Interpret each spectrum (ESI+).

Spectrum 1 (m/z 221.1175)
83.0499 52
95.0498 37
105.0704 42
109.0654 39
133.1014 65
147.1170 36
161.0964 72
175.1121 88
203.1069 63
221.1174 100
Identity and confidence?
Ion C13H17O3+, likely [M+H]+ of C13H16O3; structure open. Energy setting: 27.5.
Peak formulas, by exact mass: 83.0499 = C5H7O+; 95.0498 = C6H7O+; 105.0704 = C8H9+; 109.0654 = C7H9O+; 133.1014 = C10H13+ (loss of C3H4O3); 147.1170 = C11H15+ (loss of C2H2O3); 161.0964 = C11H13O+ (loss of C2H4O2); 175.1121 = C12H15O+ (loss of CH2O2); 203.1069 = C13H15O2+ (loss of H2O); 221.1174 = C13H17O3+ precursor

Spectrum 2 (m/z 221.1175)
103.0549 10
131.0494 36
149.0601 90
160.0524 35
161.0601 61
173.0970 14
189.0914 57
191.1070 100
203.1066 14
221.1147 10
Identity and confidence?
Composition C13H17O3+; not identified further. Energy setting: 27.5.
Peak formulas, by exact mass: 103.0549 = C8H7+; 131.0494 = C9H7O+ (loss of C4H10O2); 149.0601 = C9H9O2+ (loss of C4H8O); 160.0524 = C10H8O2+•; 161.0601 = C10H9O2+ (loss of C3H8O); 173.0970 = C12H13O+ (loss of CH4O2); 189.0914 = C12H13O2+ (loss of CH4O); 191.1070 = C12H15O2+ (loss of CH2O); 203.1066 = C13H15O2+ (loss of H2O)

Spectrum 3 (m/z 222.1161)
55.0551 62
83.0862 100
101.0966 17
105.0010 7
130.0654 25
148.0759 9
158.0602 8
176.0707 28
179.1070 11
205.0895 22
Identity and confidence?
Composition C9H20NO3S+; not identified further. Energy setting: 27.5.
Peak formulas, by exact mass: 55.0551 = C4H7+; 83.0862 = C6H11+; 101.0966 = C6H13O+; 105.0010 = C3H5O2S+; 205.0895 = C9H17O3S+ (loss of NH3)

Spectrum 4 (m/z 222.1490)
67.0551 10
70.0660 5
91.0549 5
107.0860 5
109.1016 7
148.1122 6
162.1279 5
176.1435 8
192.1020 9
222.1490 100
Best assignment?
Composition C13H20NO2+; not identified further. Energy setting: 27.5.
Peak formulas, by exact mass: 67.0551 = C5H7+; 70.0660 = C4H8N+; 91.0549 = C7H7+; 107.0860 = C8H11+; 109.1016 = C8H13+; 148.1122 = C10H14N+ (loss of C3H6O2); 162.1279 = C11H16N+ (loss of C2H4O2); 176.1435 = C12H18N+ (loss of CH2O2); 192.1020 = C11H14NO2+ (loss of C2H6); 222.1490 = C13H20NO2+ precursor

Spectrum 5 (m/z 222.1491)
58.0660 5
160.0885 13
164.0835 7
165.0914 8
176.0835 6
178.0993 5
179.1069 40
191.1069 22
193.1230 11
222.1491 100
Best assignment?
Composition C13H20NO2+; not identified further. Likely class: Tetrahydroisoquinolines. Energy setting: 27.5.
Peak formulas, by exact mass: 58.0660 = C3H8N+; 160.0885 = C11H12O+•; 164.0835 = C10H12O2+•; 165.0914 = C10H13O2+ (loss of C3H7N); 176.0835 = C11H12O2+•; 178.0993 = C11H14O2+•; 179.1069 = C11H15O2+ (loss of C2H5N); 191.1069 = C12H15O2+ (loss of CH5N); 193.1230 = C12H17O2+ (loss of CH3N); 222.1491 = C13H20NO2+ precursor

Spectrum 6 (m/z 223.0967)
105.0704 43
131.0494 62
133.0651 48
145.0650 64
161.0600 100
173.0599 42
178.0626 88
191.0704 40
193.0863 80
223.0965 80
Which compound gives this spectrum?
Composition C12H15O4+; not identified further. Energy setting: 27.5.
Peak formulas, by exact mass: 105.0704 = C8H9+; 131.0494 = C9H7O+ (loss of C3H8O3); 133.0651 = C9H9O+ (loss of C3H6O3); 145.0650 = C10H9O+ (loss of C2H6O3); 161.0600 = C10H9O2+ (loss of C2H6O2); 173.0599 = C11H9O2+ (loss of CH6O2); 178.0626 = C10H10O3+•; 191.0704 = C11H11O3+ (loss of CH4O); 193.0863 = C11H13O3+ (loss of CH2O); 223.0965 = C12H15O4+ precursor

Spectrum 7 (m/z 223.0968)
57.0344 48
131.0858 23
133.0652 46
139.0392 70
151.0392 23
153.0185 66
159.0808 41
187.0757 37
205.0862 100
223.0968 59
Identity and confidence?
Composition C12H15O4+; not identified further. Energy setting: 27.5.
Peak formulas, by exact mass: 57.0344 = C3H5O+; 131.0858 = C10H11+ (loss of C2H4O4); 133.0652 = C9H9O+ (loss of C3H6O3); 139.0392 = C7H7O3+ (loss of C5H8O); 151.0392 = C8H7O3+ (loss of C4H8O); 153.0185 = C7H5O4+ (loss of C5H10); 159.0808 = C11H11O+ (loss of CH2O2 + H2O); 187.0757 = C12H11O2+ (loss of 2 H2O); 205.0862 = C12H13O3+ (loss of H2O); 223.0968 = C12H15O4+ precursor

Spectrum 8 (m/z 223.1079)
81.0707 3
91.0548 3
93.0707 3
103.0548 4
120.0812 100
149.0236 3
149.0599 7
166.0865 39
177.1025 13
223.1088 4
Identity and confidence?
Level 3: C11H14N2O3 | [M+H]+ | Glycyl-L-phenylalanine or isomer | O=C(O)C(Cc1ccccc1)NC(=O)CN. Class: Organic acids and derivatives > Carboxylic acids and derivatives. Energy setting: 27.5.
Peak formulas, by exact mass: 93.0707 = C7H9+; 103.0548 = C8H7+; 120.0812 = C8H10N+; 149.0599 = C9H9O2+ (loss of C2H6N2O); 166.0865 = C9H12NO2+ (loss of C2H3NO); 177.1025 = C10H13N2O+ (loss of CH2O2); 223.1088 = C11H15N2O3+ precursor

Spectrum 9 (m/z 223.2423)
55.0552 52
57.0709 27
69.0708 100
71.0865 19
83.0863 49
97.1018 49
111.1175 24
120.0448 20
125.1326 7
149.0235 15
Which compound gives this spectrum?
Composition C16H31+; not identified further. Energy setting: 27.5.
Peak formulas, by exact mass: 55.0552 = C4H7+; 57.0709 = C4H9+; 69.0708 = C5H9+; 71.0865 = C5H11+; 83.0863 = C6H11+; 97.1018 = C7H13+; 111.1175 = C8H15+; 125.1326 = C9H17+ (loss of C7H14)

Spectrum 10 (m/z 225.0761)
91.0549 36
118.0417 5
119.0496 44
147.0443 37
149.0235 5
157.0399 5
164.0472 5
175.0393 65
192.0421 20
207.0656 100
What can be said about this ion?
Putatively Sinapic acid (C11H12O5, [M+H]+): COc1cc(C=CC(=O)O)cc(OC)c1O. Compound class: Phenylpropanoids and polyketides / Cinnamic acids and derivatives. Energy setting: 27.5.
Peak formulas, by exact mass: 91.0549 = C7H7+ benzyl/tropylium; 119.0496 = C8H7O+; 147.0443 = C9H7O2+ coumaroyl acylium; 149.0235 = C8H5O3+ (loss of C3H8O2); 175.0393 = C10H7O3+ (loss of CH6O2); 192.0421 = C10H8O4+•; 207.0656 = C11H11O4+ (loss of H2O)

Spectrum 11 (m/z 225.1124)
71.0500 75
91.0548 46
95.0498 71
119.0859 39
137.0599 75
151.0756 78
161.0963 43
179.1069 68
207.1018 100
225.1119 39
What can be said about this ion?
Composition C12H17O4+; not identified further. Energy setting: 27.5.
Peak formulas, by exact mass: 71.0500 = C4H7O+; 91.0548 = C7H7+; 95.0498 = C6H7O+; 119.0859 = C9H11+; 137.0599 = C8H9O2+ (loss of C4H8O2); 151.0756 = C9H11O2+ (loss of C3H6O2); 161.0963 = C11H13O+ (loss of CH2O2 + H2O); 179.1069 = C11H15O2+ (loss of CH2O2); 207.1018 = C12H15O3+ (loss of H2O); 225.1119 = C12H17O4+ precursor

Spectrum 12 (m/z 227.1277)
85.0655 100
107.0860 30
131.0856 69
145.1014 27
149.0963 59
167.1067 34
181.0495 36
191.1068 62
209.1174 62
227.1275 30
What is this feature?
C12H18O4, [M+H]+: 12-hydroxyjasmonic acid or an isomer (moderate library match). O=C(O)CC1CCC(=O)C1CC=CCCO. (Fatty Acyls). Energy setting: 27.5.
Peak formulas, by exact mass: 85.0655 = C5H9O+; 107.0860 = C8H11+; 131.0856 = C10H11+ (loss of C2H8O4); 145.1014 = C11H13+ (loss of CH6O4); 149.0963 = C10H13O+ (loss of C2H6O3); 167.1067 = C10H15O2+ (loss of C2H4O2); 191.1068 = C12H15O2+ (loss of 2 H2O); 209.1174 = C12H17O3+ (loss of H2O); 227.1275 = C12H19O4+ precursor

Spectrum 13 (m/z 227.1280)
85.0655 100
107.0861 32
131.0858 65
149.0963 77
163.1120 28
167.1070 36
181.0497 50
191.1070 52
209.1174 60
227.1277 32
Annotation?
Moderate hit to 12-hydroxyjasmonic acid, O=C(O)CC1CCC(=O)C1CC=CCCO; C12H18O4 as [M+H]+. The formula is firmer than the structure. (Lipids and lipid-like molecules > Fatty Acyls). Energy setting: 27.5.
Peak formulas, by exact mass: 85.0655 = C5H9O+; 107.0861 = C8H11+; 131.0858 = C10H11+ (loss of C2H8O4); 149.0963 = C10H13O+ (loss of C2H6O3); 163.1120 = C11H15O+ (loss of CH2O2 + H2O); 167.1070 = C10H15O2+ (loss of C2H4O2); 191.1070 = C12H15O2+ (loss of 2 H2O); 209.1174 = C12H17O3+ (loss of H2O); 227.1277 = C12H19O4+ precursor

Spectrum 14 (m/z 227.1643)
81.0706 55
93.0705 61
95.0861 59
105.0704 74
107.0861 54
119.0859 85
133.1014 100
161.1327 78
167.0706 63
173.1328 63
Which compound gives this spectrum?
Ion C13H23O3+, likely [M+H]+ of C13H22O3; structure open. Energy setting: 27.5.
Peak formulas, by exact mass: 81.0706 = C6H9+; 93.0705 = C7H9+; 95.0861 = C7H11+; 105.0704 = C8H9+; 107.0861 = C8H11+; 119.0859 = C9H11+; 133.1014 = C10H13+ (loss of C3H10O3); 161.1327 = C12H17+ (loss of CH6O3); 173.1328 = C13H17+ (loss of 3 H2O)

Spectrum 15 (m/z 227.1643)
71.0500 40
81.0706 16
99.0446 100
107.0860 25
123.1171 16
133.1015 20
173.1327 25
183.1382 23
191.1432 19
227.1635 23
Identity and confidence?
Ion C13H23O3+, likely [M+H]+ of C13H22O3; structure open. Energy setting: 27.5.
Peak formulas, by exact mass: 71.0500 = C4H7O+; 81.0706 = C6H9+; 99.0446 = C5H7O2+; 107.0860 = C8H11+; 123.1171 = C9H15+; 133.1015 = C10H13+ (loss of C3H10O3); 173.1327 = C13H17+ (loss of 3 H2O); 183.1382 = C11H19O2+ (loss of C2H4O); 191.1432 = C13H19O+ (loss of 2 H2O); 227.1635 = C13H23O3+ precursor

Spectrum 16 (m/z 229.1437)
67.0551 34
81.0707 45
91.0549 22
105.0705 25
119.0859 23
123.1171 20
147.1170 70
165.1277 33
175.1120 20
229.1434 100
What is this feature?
FA 12:2;O2, C12H20O4, [M+H]+ (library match). Class: fatty acid. Energy setting: 27.5.
Peak formulas, by exact mass: 67.0551 = C5H7+; 81.0707 = C6H9+; 91.0549 = C7H7+; 105.0705 = C8H9+; 119.0859 = C9H11+; 123.1171 = C9H15+; 147.1170 = C11H15+ (loss of CH6O4); 165.1277 = C11H17O+ (loss of CH2O2 + H2O); 175.1120 = C12H15O+ (loss of 3 H2O); 229.1434 = C12H21O4+ precursor

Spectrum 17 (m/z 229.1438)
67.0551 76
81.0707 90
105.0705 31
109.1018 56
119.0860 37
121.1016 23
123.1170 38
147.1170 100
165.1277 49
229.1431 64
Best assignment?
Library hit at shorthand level: FA 12:2;O2 | C12H20O4 | [M+H]+. Class: fatty acid. Energy setting: 27.5.
Peak formulas, by exact mass: 67.0551 = C5H7+; 81.0707 = C6H9+; 105.0705 = C8H9+; 109.1018 = C8H13+; 119.0860 = C9H11+; 121.1016 = C9H13+; 123.1170 = C9H15+; 147.1170 = C11H15+ (loss of CH6O4); 165.1277 = C11H17O+ (loss of CH2O2 + H2O); 229.1431 = C12H21O4+ precursor

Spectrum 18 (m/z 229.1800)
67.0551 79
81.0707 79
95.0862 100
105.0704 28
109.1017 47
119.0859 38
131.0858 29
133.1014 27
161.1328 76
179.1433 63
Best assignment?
Ion C13H25O3+, likely [M+H]+ of C13H24O3; structure open. Energy setting: 27.5.
Peak formulas, by exact mass: 67.0551 = C5H7+; 81.0707 = C6H9+; 95.0862 = C7H11+; 105.0704 = C8H9+; 109.1017 = C8H13+; 119.0859 = C9H11+; 131.0858 = C10H11+ (loss of C3H14O3); 133.1014 = C10H13+ (loss of C3H12O3); 161.1328 = C12H17+ (loss of CH8O3); 179.1433 = C12H19O+ (loss of CH6O2)

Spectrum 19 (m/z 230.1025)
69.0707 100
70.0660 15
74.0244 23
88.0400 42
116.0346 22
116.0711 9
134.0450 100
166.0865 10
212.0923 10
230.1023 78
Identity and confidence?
Ion C10H16NO5+, likely [M+H]+ of C10H15NO5; structure open. Likely class: Carboxylic acids and derivatives. Energy setting: 27.5.
Peak formulas, by exact mass: 69.0707 = C5H9+; 70.0660 = C4H8N+; 74.0244 = C2H4NO2+; 88.0400 = C3H6NO2+; 116.0346 = C4H6NO3+; 116.0711 = C5H10NO2+; 134.0450 = C4H8NO4+ (loss of C6H8O); 166.0865 = C9H12NO2+ (loss of CH2O2 + H2O); 212.0923 = C10H14NO4+ (loss of H2O); 230.1023 = C10H16NO5+ precursor
Candidates for C10H15NO5 [M+H]+, with the chance of each: 2-(cyclopentanecarbonylamino)butanedioic acid, O=C(O)CC(NC(=O)C1CCCC1)C(=O)O 12%; CCCC=CC(=O)NC(CC(=O)O)C(=O)O (in silico) 11%; not listed 77%

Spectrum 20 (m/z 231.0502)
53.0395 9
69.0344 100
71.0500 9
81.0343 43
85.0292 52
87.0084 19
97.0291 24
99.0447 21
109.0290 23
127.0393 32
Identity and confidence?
Composition C9H11O7+; not identified further. Energy setting: 27.5.
Peak formulas, by exact mass: 53.0395 = C4H5+; 69.0344 = C4H5O+; 71.0500 = C4H7O+; 81.0343 = C5H5O+; 85.0292 = C4H5O2+; 87.0084 = C3H3O3+; 97.0291 = C5H5O2+; 99.0447 = C5H7O2+; 109.0290 = C6H5O2+; 127.0393 = C6H7O3+
Candidates, with the chance of each: O=C(O)CC(=O)OCC1OC(O)C(O)C(O)C1O as [M+H-2H2O]+ 44%; O=C1CC(=O)OC2C(O)C(O)OC(CO1)C2O as [M+H-H2O]+ 5%; not listed 51%

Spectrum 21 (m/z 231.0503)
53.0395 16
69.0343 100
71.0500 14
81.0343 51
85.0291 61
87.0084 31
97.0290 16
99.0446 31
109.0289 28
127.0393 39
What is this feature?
Composition C9H11O7+; not identified further. Energy setting: 27.5.
Peak formulas, by exact mass: 53.0395 = C4H5+; 69.0343 = C4H5O+; 71.0500 = C4H7O+; 81.0343 = C5H5O+; 85.0291 = C4H5O2+; 87.0084 = C3H3O3+; 97.0290 = C5H5O2+; 99.0446 = C5H7O2+; 109.0289 = C6H5O2+; 127.0393 = C6H7O3+
Candidates, with the chance of each: O=C(O)CC(=O)OCC1OC(O)C(O)C(O)C1O as [M+H-2H2O]+ 44%; O=C1CC(=O)OC2C(O)C(O)OC(CO1)C2O as [M+H-H2O]+ 5%; not listed 51%

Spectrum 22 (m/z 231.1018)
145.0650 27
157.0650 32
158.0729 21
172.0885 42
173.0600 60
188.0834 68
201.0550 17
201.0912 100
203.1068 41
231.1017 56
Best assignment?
Ion C14H15O3+, likely [M+H]+ of C14H14O3; structure open. Energy setting: 27.5.
Peak formulas, by exact mass: 145.0650 = C10H9O+ (loss of C4H6O2); 157.0650 = C11H9O+ (loss of C3H6O2); 158.0729 = C11H10O+•; 172.0885 = C12H12O+•; 173.0600 = C11H9O2+ (loss of C3H6O); 188.0834 = C12H12O2+•; 201.0550 = C12H9O3+ (loss of C2H6); 201.0912 = C13H13O2+ (loss of CH2O); 203.1068 = C13H15O2+ (loss of CO); 231.1017 = C14H15O3+ precursor

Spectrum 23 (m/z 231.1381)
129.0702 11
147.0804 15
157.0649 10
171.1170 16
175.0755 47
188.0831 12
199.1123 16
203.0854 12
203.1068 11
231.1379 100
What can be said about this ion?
Composition C15H19O2+; not identified further. Energy setting: 27.5.
Peak formulas, by exact mass: 129.0702 = C10H9+; 147.0804 = C10H11O+ (loss of C5H8O); 157.0649 = C11H9O+ (loss of C4H10O); 171.1170 = C13H15+ (loss of C2H4O2); 175.0755 = C11H11O2+ (loss of C4H8); 188.0831 = C12H12O2+•; 199.1123 = C14H15O+ (loss of CH4O); 203.1068 = C13H15O2+ (loss of C2H4); 231.1379 = C15H19O2+ precursor
Candidates, with the chance of each: Cc1cc2c(C)c3c(c(O)c2o1)CCCC3C as [M+H]+ 5%; COc1cc(C=CCO)cc(CC=C(C)C)c1O as [M+H-H2O]+ (in silico) 4%; Cacalol, Cc1coc2c(O)c3c(c(C)c12)C(C)CCC3 as [M+H]+ 3%; not listed 88%

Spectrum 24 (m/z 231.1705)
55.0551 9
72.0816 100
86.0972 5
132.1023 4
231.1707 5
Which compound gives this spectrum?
Ion C11H23N2O3+, likely [M+H]+ of C11H22N2O3; structure open. Likely class: Carboxylic acids and derivatives. Energy setting: 27.5.
Peak formulas, by exact mass: 55.0551 = C4H7+; 72.0816 = C4H10N+; 86.0972 = C5H12N+; 231.1707 = C11H23N2O3+ precursor
Candidates for C11H22N2O3 [M+H]+, with the chance of each: Valylleucine, CC(C)CC(NC(=O)C(N)C(C)C)C(=O)O 8%; ValylIsoleucine, CCC(C)C(NC(=O)C(N)C(C)C)C(=O)O 5%; not listed 87%

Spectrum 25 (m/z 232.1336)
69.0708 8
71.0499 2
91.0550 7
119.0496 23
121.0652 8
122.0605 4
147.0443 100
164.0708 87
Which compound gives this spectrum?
Ion C14H18NO2+, likely [M+H]+ of C14H17NO2; structure open. Likely class: Cinnamic acids and derivatives. Energy setting: 27.5.
Peak formulas, by exact mass: 69.0708 = C5H9+; 91.0550 = C7H7+; 119.0496 = C8H7O+; 121.0652 = C8H9O+; 122.0605 = C7H8NO+; 147.0443 = C9H7O2+ (loss of C5H11N); 164.0708 = C9H10NO2+ (loss of C5H8)
Candidates for C14H17NO2 [M+H]+, with the chance of each: 3-(4-hydroxyphenyl)-N-(3-methylbut-2-enyl)prop-2-enamide, CC(C)=CCNC(=O)C=Cc1ccc(O)cc1 29%; N-cyclopentyl-3-(4-hydroxyphenyl)prop-2-enamide, O=C(C=Cc1ccc(O)cc1)NC1CCCC1 9%; 3-[4-(3-methylbut-2-enoxy)phenyl]prop-2-enamide, CC(C)=CCOc1ccc(C=CC(N)=O)cc1 6%; not listed 56%

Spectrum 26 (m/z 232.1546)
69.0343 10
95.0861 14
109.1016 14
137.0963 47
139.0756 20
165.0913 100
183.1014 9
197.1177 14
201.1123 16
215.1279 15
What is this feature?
Composition C11H22NO4+; not identified further. Energy setting: 27.5.
Peak formulas, by exact mass: 69.0343 = C4H5O+; 95.0861 = C7H11+; 109.1016 = C8H13+; 137.0963 = C9H13O+ (loss of C2H9NO3); 139.0756 = C8H11O2+ (loss of C3H11NO2); 165.0913 = C10H13O2+ (loss of CH9NO2); 183.1014 = C10H15O3+ (loss of CH7NO); 197.1177 = C11H17O3+ (loss of H2O + NH3); 201.1123 = C10H17O4+ (loss of CH5N); 215.1279 = C11H19O4+ (loss of NH3)

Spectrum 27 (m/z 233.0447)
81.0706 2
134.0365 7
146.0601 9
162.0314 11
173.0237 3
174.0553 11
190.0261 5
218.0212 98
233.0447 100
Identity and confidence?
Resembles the [M+H]+ spectrum of Isobergaptene (COc1cc2occc2c2oc(=O)ccc12, m/z 217.0495); the precursor differs by +O. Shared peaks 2, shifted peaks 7. Ion C12H9O5+, neutral C12H8O5. Most simply an extra oxygen (hydroxylated or oxidized form), position undetermined. Treat the relationship as a lead only. Energy setting: 27.5.
Peak formulas, by exact mass: 162.0314 = C9H6O3+•; 218.0212 = C11H6O5+•; 233.0447 = C12H9O5+ precursor

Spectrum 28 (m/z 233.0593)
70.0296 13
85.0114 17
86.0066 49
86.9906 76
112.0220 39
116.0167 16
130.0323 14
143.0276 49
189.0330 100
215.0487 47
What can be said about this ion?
Ion C8H13N2O4S+, likely [M+H]+ of C8H12N2O4S; structure open. Likely class: Carboxylic acids and derivatives. Energy setting: 27.5.
Peak formulas, by exact mass: 70.0296 = C3H4NO+; 85.0114 = C4H5S+; 86.0066 = C3H4NS+; 86.9906 = C3H3OS+; 112.0220 = C5H6NS+; 116.0167 = C4H6NOS+; 130.0323 = C5H8NOS+; 143.0276 = C5H7N2OS+ (loss of C3H6O3); 189.0330 = C6H9N2O3S+ (loss of C2H4O); 215.0487 = C8H11N2O3S+ (loss of H2O)
Candidates for C8H12N2O4S [M+H]+, with the chance of each: O=CCC1NC(C(=O)NCC(=O)O)CS1 (in silico) 12%; not listed 88%

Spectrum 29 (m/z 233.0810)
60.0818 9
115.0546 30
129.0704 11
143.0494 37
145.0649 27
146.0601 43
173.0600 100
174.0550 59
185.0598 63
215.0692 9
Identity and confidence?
Composition C13H13O4+; not identified further. Energy setting: 27.5.
Peak formulas, by exact mass: 115.0546 = C9H7+; 129.0704 = C10H9+; 143.0494 = C10H7O+ (loss of C3H6O3); 145.0649 = C10H9O+ (loss of C3H4O3); 173.0600 = C11H9O2+ (loss of C2H4O2); 185.0598 = C12H9O2+ (loss of CH4O2)
Candidates, with the chance of each: O=C1CC2Cc3cc4c(cc3CC2O1)OCO4 as [M+H]+ 10%; O=C1CCC(C=Cc2ccc3c(c2)OCO3)O1 as [M+H]+ (in silico) 9%; Samin, OC1OCC2C(c3ccc4c(c3)OCO4)OCC12 as [M+H-H2O]+ 5%; 5-(1,3-benzodioxol-5-yl)-3-methylpenta-2,4-dienoic acid, CC(C=Cc1ccc2c(c1)OCO2)=CC(=O)O as [M+H]+ 4%; not listed 72%

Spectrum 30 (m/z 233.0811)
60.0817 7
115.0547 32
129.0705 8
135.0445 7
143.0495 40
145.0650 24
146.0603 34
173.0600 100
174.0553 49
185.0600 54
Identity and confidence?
Composition C13H13O4+; not identified further. Energy setting: 27.5.
Peak formulas, by exact mass: 115.0547 = C9H7+; 129.0705 = C10H9+; 135.0445 = C8H7O2+ (loss of C5H6O2); 143.0495 = C10H7O+ (loss of C3H6O3); 145.0650 = C10H9O+ (loss of C3H4O3); 173.0600 = C11H9O2+ (loss of C2H4O2); 185.0600 = C12H9O2+ (loss of CH4O2)
Candidates, with the chance of each: O=C1CC2Cc3cc4c(cc3CC2O1)OCO4 as [M+H]+ 10%; O=C1CCC(C=Cc2ccc3c(c2)OCO3)O1 as [M+H]+ (in silico) 9%; Samin, OC1OCC2C(c3ccc4c(c3)OCO4)OCC12 as [M+H-H2O]+ 5%; 5-(1,3-benzodioxol-5-yl)-3-methylpenta-2,4-dienoic acid, CC(C=Cc1ccc2c(c1)OCO2)=CC(=O)O as [M+H]+ 4%; not listed 72%

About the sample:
Species named by the depositors: Zanthoxylum armatum
MS platform: Q Exactive
Title: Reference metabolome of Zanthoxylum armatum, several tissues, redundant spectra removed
